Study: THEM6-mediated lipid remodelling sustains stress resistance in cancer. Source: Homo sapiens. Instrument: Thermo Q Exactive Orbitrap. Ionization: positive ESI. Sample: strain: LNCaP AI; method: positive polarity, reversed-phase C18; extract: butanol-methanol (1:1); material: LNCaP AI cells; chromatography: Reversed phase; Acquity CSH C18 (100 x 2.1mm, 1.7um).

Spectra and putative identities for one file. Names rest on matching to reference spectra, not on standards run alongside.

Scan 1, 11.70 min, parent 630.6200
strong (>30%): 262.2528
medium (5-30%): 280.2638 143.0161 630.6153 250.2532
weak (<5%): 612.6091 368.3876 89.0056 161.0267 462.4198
Ion formula C42H80NO2+; adduct and structure open. (p = 0.93).
Fragment ions: 630.6153 C42H80NO2+ precursor; 280.2638 C18H34NO+; 262.2528 C18H32N+; 250.2532 C17H32N+

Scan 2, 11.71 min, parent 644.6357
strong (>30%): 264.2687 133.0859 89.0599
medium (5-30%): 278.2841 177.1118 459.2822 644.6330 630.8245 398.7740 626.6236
Cer 18:1;O2/25:1, C43H83NO3, [M+H-H2O]+; ceramide by its class-specific fragments. Double-bond positions are not determined.
Fragment ions: 644.6330 C43H82NO2+ precursor; 626.6236 C43H80NO+ (loss of H2O); 278.2841 C19H36N+; 264.2687 C18H34N+

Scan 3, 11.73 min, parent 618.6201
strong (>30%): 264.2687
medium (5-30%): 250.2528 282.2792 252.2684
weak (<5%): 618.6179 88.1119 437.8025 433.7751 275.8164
Fragments are those of a ceramide. Mass fits Cer 18:1;O2/23:0, C41H81NO3, as [M+H-H2O]+. Double-bond positions are not determined.
Fragment ions: 618.6179 C41H80NO2+ precursor; 282.2792 C18H36NO+; 264.2687 C18H34N+; 252.2684 C17H34N+; 250.2528 C17H32N+; 88.1119 C5H14N+

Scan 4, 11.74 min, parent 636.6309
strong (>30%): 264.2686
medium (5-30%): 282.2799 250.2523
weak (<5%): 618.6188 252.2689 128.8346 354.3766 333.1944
ceramide; Cer 18:1;O2/23:0; C41H81NO3; [M+H]+.
Fragment ions: 618.6188 C41H80NO2+ (loss of H2O); 282.2799 C18H36NO+; 264.2686 C18H34N+; 252.2689 C17H34N+; 250.2523 C17H32N+

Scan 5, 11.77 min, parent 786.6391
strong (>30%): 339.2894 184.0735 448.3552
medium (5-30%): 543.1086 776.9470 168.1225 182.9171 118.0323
Ion formula C45H89NO7P+; adduct and structure open. Class: Glycerophospholipids. (p = 1.00).
Fragment ions: 448.3552 C24H51NO4P+; 339.2894 C21H39O3+; 184.0735 C5H15NO4P+

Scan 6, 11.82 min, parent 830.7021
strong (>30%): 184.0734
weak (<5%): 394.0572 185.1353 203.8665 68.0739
Level 3: PC O-40:1 | C48H96NO7P | [M+H]+.
Fragment ions: 184.0734 C5H15NO4P+

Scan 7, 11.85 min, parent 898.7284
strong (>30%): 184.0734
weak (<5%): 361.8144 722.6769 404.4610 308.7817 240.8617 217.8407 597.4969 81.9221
Lipid: PC 44:2 (C52H100NO8P, [M+H]+). Only the total of carbons and double bonds is known.
Fragment ions: 184.0734 C5H15NO4P+

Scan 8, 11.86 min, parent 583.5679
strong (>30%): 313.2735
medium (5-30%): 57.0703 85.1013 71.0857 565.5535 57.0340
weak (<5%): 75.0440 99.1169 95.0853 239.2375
Ion formula C37H75O4+; adduct and structure open. (p = 1.00).
Fragment ions: 565.5535 C37H73O3+ (loss of H2O); 313.2735 C19H37O3+; 99.1169 C7H15+; 95.0853 C7H11+; 85.1013 C6H13+; 75.0440 C3H7O2+; 71.0857 C5H11+; 57.0703 C4H9+; 57.0340 C3H5O+

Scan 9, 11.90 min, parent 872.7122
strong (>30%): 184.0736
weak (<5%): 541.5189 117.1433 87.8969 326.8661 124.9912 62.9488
PC 42:1, C50H98NO8P, [M+H]+; phosphatidylcholine by its class-specific fragments. Only the total of carbons and double bonds is known.
Fragment ions: 184.0736 C5H15NO4P+

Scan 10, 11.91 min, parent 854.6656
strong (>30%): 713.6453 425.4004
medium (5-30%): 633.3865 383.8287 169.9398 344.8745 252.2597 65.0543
phosphatidylethanolamine; PE 44:3; C49H92NO8P; [M+H]+.
Fragment ions: 713.6453 C47H85O4+; 425.4004 C27H53O3+

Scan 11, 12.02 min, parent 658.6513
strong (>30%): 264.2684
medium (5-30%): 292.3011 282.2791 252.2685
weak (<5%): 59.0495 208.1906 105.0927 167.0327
Fragments are those of a ceramide. Mass fits Cer 18:1;O2/26:1, C44H85NO3, as [M+H-H2O]+.
Fragment ions: 292.3011 C20H38N+; 282.2791 C18H36NO+; 264.2684 C18H34N+; 252.2685 C17H34N+; 59.0495 C3H7O+

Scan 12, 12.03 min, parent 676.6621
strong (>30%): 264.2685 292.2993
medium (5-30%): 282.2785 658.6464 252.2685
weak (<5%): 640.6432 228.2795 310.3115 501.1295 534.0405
Level 3: Cer 44:2;O2 | C44H85NO3 | [M+H]+. Only the total of carbons and double bonds is known.
Fragment ions: 310.3115 C20H40NO+; 292.2993 C20H38N+; 282.2785 C18H36NO+; 264.2685 C18H34N+; 252.2685 C17H34N+

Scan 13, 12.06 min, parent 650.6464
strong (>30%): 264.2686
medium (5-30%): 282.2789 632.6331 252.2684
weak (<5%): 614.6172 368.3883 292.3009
Level 3: Cer 18:1;O2/24:0 | C42H83NO3 | [M+H]+.
Fragment ions: 632.6331 C42H82NO2+ (loss of H2O); 282.2789 C18H36NO+; 264.2686 C18H34N+; 252.2684 C17H34N+

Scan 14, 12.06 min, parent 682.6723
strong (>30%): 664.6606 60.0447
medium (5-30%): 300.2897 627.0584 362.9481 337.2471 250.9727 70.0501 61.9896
Likely formula C43H87NO4 ([M+H]+, ion C43H88NO4+). Class: Sphingolipids. (p = 0.96).
Fragment ions: 664.6606 C43H86NO3+ (loss of H2O); 300.2897 C18H38NO2+; 60.0447 C2H6NO+

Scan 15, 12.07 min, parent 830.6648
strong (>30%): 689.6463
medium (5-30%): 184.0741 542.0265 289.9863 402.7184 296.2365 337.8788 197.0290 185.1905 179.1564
Ion formula C47H93NO8P+; adduct and structure open. Class: Glycerophospholipids. (p = 0.98).
Fragment ions: 689.6463 C45H85O4+; 296.2365 C21H30N+; 185.1905 C12H25O+; 184.0741 C5H15NO4P+

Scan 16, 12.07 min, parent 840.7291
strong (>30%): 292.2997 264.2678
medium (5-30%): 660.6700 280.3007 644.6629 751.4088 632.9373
Lipid: HexCer 44:1;O2 (C50H97NO8, [M+H]+). Only the total of carbons and double bonds is known.
Fragment ions: 292.2997 C20H38N+; 280.3007 C19H38N+; 264.2678 C18H34N+

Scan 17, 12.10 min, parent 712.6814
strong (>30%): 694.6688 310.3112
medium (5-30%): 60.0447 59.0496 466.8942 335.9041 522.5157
Likely formula C44H89NO5 ([M+H]+, ion C44H90NO5+). Class: Sphingolipids. (p = 0.98).
Fragment ions: 694.6688 C44H88NO4+ (loss of H2O); 310.3112 C20H40NO+; 60.0447 C2H6NO+; 59.0496 C3H7O+

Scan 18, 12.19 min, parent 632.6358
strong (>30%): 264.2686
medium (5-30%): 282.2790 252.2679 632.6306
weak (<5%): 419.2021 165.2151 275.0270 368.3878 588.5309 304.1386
Head-group and chain ions give ceramide: Cer 18:1;O2/24:0, C42H83NO3, [M+H-H2O]+.
Fragment ions: 632.6306 C42H82NO2+ precursor; 282.2790 C18H36NO+; 264.2686 C18H34N+; 252.2679 C17H34N+

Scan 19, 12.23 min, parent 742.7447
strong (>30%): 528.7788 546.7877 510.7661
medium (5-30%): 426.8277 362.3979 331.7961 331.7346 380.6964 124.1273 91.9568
Not annotated.

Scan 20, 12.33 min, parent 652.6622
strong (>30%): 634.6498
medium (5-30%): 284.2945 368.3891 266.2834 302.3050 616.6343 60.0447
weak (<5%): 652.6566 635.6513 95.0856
Cer 42:0;O2, C42H85NO3, [M+H]+ (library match). Sum composition; the individual chains are not resolved. Belongs to ceramide.
Fragment ions: 652.6566 C42H86NO3+ precursor; 634.6498 C42H84NO2+ (loss of H2O); 368.3891 C24H50NO+; 302.3050 C18H40NO2+; 284.2945 C18H38NO+; 266.2834 C18H36N+; 95.0856 C7H11+

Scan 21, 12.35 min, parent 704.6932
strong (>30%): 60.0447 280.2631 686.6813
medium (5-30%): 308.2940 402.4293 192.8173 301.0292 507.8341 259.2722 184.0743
Ion C46H90NO3+; neutral C46H89NO3, RDBE 3; structure open.
Fragment ions: 686.6813 C46H88NO2+ (loss of H2O); 308.2940 C20H38NO+; 280.2631 C18H34NO+; 60.0447 C2H6NO+

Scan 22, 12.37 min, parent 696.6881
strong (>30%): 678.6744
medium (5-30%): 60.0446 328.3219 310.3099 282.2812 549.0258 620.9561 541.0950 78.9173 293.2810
Likely formula C44H89NO4 ([M+H]+, ion C44H90NO4+). (p = 0.96).
Fragment ions: 678.6744 C44H88NO3+ (loss of H2O); 328.3219 C20H42NO2+; 310.3099 C20H40NO+; 60.0446 C2H6NO+

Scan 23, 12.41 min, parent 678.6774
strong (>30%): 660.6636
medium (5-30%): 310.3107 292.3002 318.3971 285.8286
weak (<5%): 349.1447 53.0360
Ion formula C44H88NO3+; adduct and structure open. Class: Sphingolipids. (p = 1.00).
Fragment ions: 660.6636 C44H86NO2+ (loss of H2O); 310.3107 C20H40NO+; 292.3002 C20H38N+

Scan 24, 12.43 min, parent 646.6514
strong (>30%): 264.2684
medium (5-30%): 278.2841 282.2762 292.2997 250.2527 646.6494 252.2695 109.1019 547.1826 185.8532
Head-group and chain ions give ceramide: Cer 18:1;O2/25:0, C43H85NO3, [M+H-H2O]+.
Fragment ions: 646.6494 C43H84NO2+ precursor; 292.2997 C20H38N+; 278.2841 C19H36N+; 264.2684 C18H34N+; 252.2695 C17H34N+; 250.2527 C17H32N+; 109.1019 C8H13+

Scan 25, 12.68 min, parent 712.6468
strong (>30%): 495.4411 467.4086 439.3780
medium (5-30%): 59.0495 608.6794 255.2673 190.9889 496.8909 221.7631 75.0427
triacylglycerol; TG 40:0; C43H82O6; [M+NH4]+.
Fragment ions: 495.4411 C31H59O4+; 467.4086 C29H55O4+; 439.3780 C27H51O4+; 59.0495 C3H7O+

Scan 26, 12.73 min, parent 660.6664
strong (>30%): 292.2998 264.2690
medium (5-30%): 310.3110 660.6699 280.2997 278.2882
Fragments are those of a ceramide. Mass fits Cer 44:1;O2, C44H87NO3, as [M+H-H2O]+. Only the total of carbons and double bonds is known.
Fragment ions: 660.6699 C44H86NO2+ precursor; 310.3110 C20H40NO+; 292.2998 C20H38N+; 280.2997 C19H38N+; 264.2690 C18H34N+

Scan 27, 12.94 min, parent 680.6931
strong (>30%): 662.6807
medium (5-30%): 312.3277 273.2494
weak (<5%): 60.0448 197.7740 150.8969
Likely formula C44H89NO3 ([M+H]+, ion C44H90NO3+). Class: Sphingolipids. (p = 1.00).
Fragment ions: 662.6807 C44H88NO2+ (loss of H2O)

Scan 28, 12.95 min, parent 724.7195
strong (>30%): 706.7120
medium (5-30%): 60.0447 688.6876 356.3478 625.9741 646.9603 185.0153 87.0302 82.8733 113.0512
No annotation.

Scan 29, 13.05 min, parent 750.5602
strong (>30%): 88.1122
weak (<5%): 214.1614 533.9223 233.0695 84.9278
No annotation.

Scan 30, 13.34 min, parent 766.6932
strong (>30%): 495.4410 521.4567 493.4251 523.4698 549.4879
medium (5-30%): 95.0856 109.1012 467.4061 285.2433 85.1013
[M+NH4]+ of TG 44:1, C47H88O6 (rule-based lipid annotation).
Fragment ions: 549.4879 C35H65O4+; 521.4567 C33H61O4+; 495.4410 C31H59O4+; 493.4251 C31H57O4+; 285.2433 C17H33O3+; 109.1012 C8H13+; 95.0856 C7H11+; 85.1013 C6H13+

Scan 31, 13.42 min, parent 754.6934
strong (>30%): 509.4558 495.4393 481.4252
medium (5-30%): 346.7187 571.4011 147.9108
Level 3: TG 43:0 | C46H88O6 | [M+NH4]+.
Fragment ions: 509.4558 C32H61O4+; 495.4393 C31H59O4+; 481.4252 C30H57O4+

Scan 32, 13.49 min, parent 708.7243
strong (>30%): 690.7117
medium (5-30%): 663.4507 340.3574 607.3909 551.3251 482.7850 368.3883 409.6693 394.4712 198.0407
Unassigned.

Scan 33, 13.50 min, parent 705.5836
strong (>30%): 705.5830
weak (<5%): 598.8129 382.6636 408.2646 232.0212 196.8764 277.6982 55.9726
Not annotated.

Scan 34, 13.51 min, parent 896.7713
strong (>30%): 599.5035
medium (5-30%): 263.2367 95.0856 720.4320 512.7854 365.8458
triacylglycerol; TG 54:6; C57H98O6; [M+NH4]+.
Fragment ions: 599.5035 C39H67O4+; 263.2367 C18H31O+; 95.0856 C7H11+

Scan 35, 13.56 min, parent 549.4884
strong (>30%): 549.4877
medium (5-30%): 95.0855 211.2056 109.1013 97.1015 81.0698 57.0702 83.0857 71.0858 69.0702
Ion formula C35H65O4+; adduct and structure open. (p = 0.99).
Fragment ions: 549.4877 C35H65O4+ precursor; 211.2056 C14H27O+; 109.1013 C8H13+; 97.1015 C7H13+; 95.0855 C7H11+; 83.0857 C6H11+; 81.0698 C6H9+; 71.0858 C5H11+; 69.0702 C5H9+; 57.0702 C4H9+

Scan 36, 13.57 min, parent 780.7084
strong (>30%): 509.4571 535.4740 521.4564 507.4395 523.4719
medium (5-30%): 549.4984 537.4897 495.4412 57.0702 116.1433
Ion formula C48H94NO6+; adduct and structure open. Class: Glycerolipids. (p = 1.00).
Fragment ions: 537.4897 C34H65O4+; 535.4740 C34H63O4+; 523.4719 C33H63O4+; 521.4564 C33H61O4+; 509.4571 C32H61O4+; 507.4395 C32H59O4+; 495.4412 C31H59O4+; 57.0702 C4H9+

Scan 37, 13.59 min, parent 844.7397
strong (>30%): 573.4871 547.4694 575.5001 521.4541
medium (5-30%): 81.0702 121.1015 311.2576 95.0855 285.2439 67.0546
Level 3: TG 50:4 | C53H94O6 | [M+NH4]+.
Fragment ions: 573.4871 C37H65O4+; 311.2576 C19H35O3+; 121.1015 C9H13+; 95.0855 C7H11+; 81.0702 C6H9+; 67.0546 C5H7+

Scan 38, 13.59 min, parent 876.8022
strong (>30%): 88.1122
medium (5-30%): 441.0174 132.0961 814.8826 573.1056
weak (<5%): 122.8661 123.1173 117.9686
Ion formula C55H106NO6+; adduct and structure open. Class: Glycerolipids. (p = 0.93).
Fragment ions: 123.1173 C9H15+
